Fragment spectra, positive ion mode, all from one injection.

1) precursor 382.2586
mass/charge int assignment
382.2591 60 C21H36NO5+ (precursor)
364.2487 23 C21H34NO4+ loss of H2O
221.1548 2
203.1437 3
195.0996 2
185.1329 10 C14H17+
175.1476 7 C13H19+
163.1485 2
161.1328 19 C12H17+
161.0957 2
159.1167 3
157.1007 3
157.0499 4
149.1324 7 C11H17+
147.1168 3
147.0438 4
143.0857 3
135.1160 2
133.1012 7 C10H13+
131.0867 2
121.1011 4
119.0855 13 C9H11+
109.1010 3
107.0854 13 C8H11+
105.0699 10 C8H9+
105.0332 3
95.0855 11 C7H11+
93.0700 10 C7H9+
91.0539 2
88.0397 2
85.0285 100 C4H5O2+
81.0701 9 C6H9+
79.0545 8 C6H7+
70.0654 3
60.0811 14 C3H10N+
57.0340 3
Identity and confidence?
CAR 14:3;O, C21H35NO5, [M+H]+; acylcarnitine by its class-specific fragments. Only the carbons, unsaturation and extra oxygens of the chain are known. Observed at 3.9 min.

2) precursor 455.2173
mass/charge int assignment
279.1699 27 C15H23N2O3+
178.0580 3
177.0546 100 C10H9O3+
145.0284 24 C9H5O2+
144.1021 4
130.0499 3
95.0856 2
86.0967 6 C5H12N+
84.0809 3
70.0655 3
What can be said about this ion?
Likely formula C25H30N2O6 ([M+H]+, ion C25H31N2O6+). Class: Cinnamic acids and derivatives. Estimated probability 0.98. Observed at 4.0 min.
Possible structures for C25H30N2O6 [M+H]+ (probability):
- COc1cc(C=CC(=O)NCCCCCNC(=O)C=Cc2ccc(O)c(OC)c2)ccc1O (in silico): 21%
- other: 79%

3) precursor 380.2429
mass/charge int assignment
380.2434 100 C21H34NO5+ (precursor)
249.1110 3
239.2234 3
201.1276 4 C14H17O+
177.0546 4 C10H9O3+
173.1335 4
163.1117 8 C11H15O+
159.1175 5 C12H15+
149.1333 7 C11H17+
147.1175 4 C11H15+
147.0810 15 C10H11O+
145.1007 10 C11H13+
135.1164 5 C10H15+
135.0799 22 C9H11O+
131.0860 4 C10H11+
127.0394 6 C6H7O3+
123.0810 4 C8H11O+
121.1010 5 C9H13+
119.0862 7 C9H11+
117.0700 3 C9H9+
109.1013 6 C8H13+
109.0650 7 C7H9O+
109.0284 4 C6H5O2+
105.0704 15 C8H9+
95.0858 6 C7H11+
93.0702 8 C7H9+
86.0969 4 C5H12N+
85.0285 70 C4H5O2+
81.0702 4 C6H9+
68.8959 3
60.0812 30 C3H10N+
57.0340 35 C3H5O+
What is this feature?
Level 3: CAR 14:4;O | C21H33NO5 | [M+H]+. Observed at 4.0 min.

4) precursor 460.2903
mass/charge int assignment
442.2812 4
424.2667 3
295.2270 10 C18H31O3+
277.2158 20 C18H29O2+
228.0474 3
189.1123 4 C9H17O4+
165.1277 3
161.1327 4
151.1116 3
149.1327 3
148.0603 50 C5H10NO4+
147.1169 3
135.1166 4 C10H15+
133.1011 3
130.0499 100 C5H8NO3+
126.0221 3
125.0962 5 C8H13O+
121.1010 5 C9H13+
120.0810 6 C8H10N+
119.0857 3
116.0705 3
109.1011 3
107.0856 5 C8H11+
105.0699 3
102.0549 18 C4H8NO2+
99.0805 3
97.1012 4 C7H13+
95.0855 5 C7H11+
93.0699 4 C7H9+
84.0445 52 C4H6NO+
81.0701 6 C6H9+
79.0544 3
67.0546 3
Identity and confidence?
Likely formula C23H41NO8 ([M+H]+, ion C23H42NO8+). Class: Carboxylic acids and derivatives. Estimated probability 0.95. Observed at 4.0 min.

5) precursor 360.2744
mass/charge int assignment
360.2745 47 C19H38NO5+ (precursor)
283.1904 12 C16H27O4+ loss of C3H11NO
228.0480 21
181.1595 5 C12H21O+
163.1488 5 C12H19+
144.1023 2
109.0285 2
95.0855 4 C7H11+
85.0285 100 C4H5O2+
81.0703 3
60.0812 11 C3H10N+
Annotation?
CAR 12:0;O, C19H37NO5, [M+H]+; acylcarnitine by its class-specific fragments. Observed at 4.0 min.

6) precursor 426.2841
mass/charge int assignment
426.2878 100 C23H40NO6+ (precursor)
326.0897 4
187.1486 6 C14H19+
177.1633 4 C13H21+
157.1011 6 C12H13+
147.1169 6 C11H15+
144.1018 5 C7H14NO2+
133.1012 51 C10H13+
131.0855 4 C10H11+
121.1005 5 C9H13+
119.0858 7 C9H11+
109.1012 6 C8H13+
107.0857 15 C8H11+
105.0699 18 C8H9+
99.0809 3 C6H11O+
97.0648 3 C6H9O+
95.0855 6 C7H11+
93.0699 18 C7H9+
92.0335 3 C2H6NO3+
91.0543 22 C7H7+
86.0965 4 C5H12N+
85.0285 29 C4H5O2+
84.0809 14 C5H10N+
83.0858 5 C6H11+
81.0702 16 C6H9+
79.0544 7 C6H7+
70.0652 4 C4H8N+
67.0548 7 C5H7+
60.0812 22 C3H10N+
57.0341 5 C3H5O+
What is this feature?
acylcarnitine; CAR 16:3;O2; C23H39NO6; [M+H]+. Observed at 4.0 min.

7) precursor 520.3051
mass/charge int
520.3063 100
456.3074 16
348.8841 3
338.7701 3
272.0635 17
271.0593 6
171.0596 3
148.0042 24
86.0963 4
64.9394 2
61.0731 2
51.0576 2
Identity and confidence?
Unknown. Observed at 4.0 min.

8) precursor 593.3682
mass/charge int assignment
575.3579 7 C33H51O8+ loss of H2O
433.2586 13 C25H37O6+
431.3161 15 C27H43O4+
413.3047 22 C27H41O3+
355.2624 2
301.1064 7 C17H17O5+
272.2097 3
271.2054 89 C19H27O+
254.1992 8
253.1948 100 C19H25+
211.1486 5 C16H19+
197.1319 7 C15H17+
183.1173 2
175.1111 3
173.1323 7 C13H17+
171.1170 7 C13H15+
159.1169 15 C12H15+
157.1011 31 C12H13+
147.1166 17 C11H15+
145.1009 11 C11H13+
145.0495 7 C6H9O4+
143.0856 5 C11H11+
135.1169 6 C10H15+
133.1011 11 C10H13+
131.0856 6 C10H11+
127.0390 7 C6H7O3+
121.1014 14 C9H13+
113.0596 10 C6H9O2+
109.1011 11 C8H13+
107.0856 10 C8H11+
97.0284 8 C5H5O2+
85.0650 10 C5H9O+
85.0285 28 C4H5O2+
81.0700 3
69.0338 5 C4H5O+
67.0545 3
Which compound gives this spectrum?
Composition C33H53O9+; not identified further. Class: Steroids and steroid derivatives. Estimated probability 1.00. Observed at 4.0 min.

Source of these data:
Organism: Mus musculus
Instrument: Q Exactive
Study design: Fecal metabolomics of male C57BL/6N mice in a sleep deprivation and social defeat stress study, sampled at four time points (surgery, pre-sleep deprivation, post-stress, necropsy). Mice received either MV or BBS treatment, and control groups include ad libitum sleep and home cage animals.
This injection: material: stool; method: C18 reverse phase, positive mode, Q Exactive; latitude and longitude as deposited: 42.06 N, 87.67 W; treatment: MV; extract: methanol-water (1:1); strain: C57BL/6N; sleep: ad libitum; time: necropsy
Dataset: ONR Primary - Stool
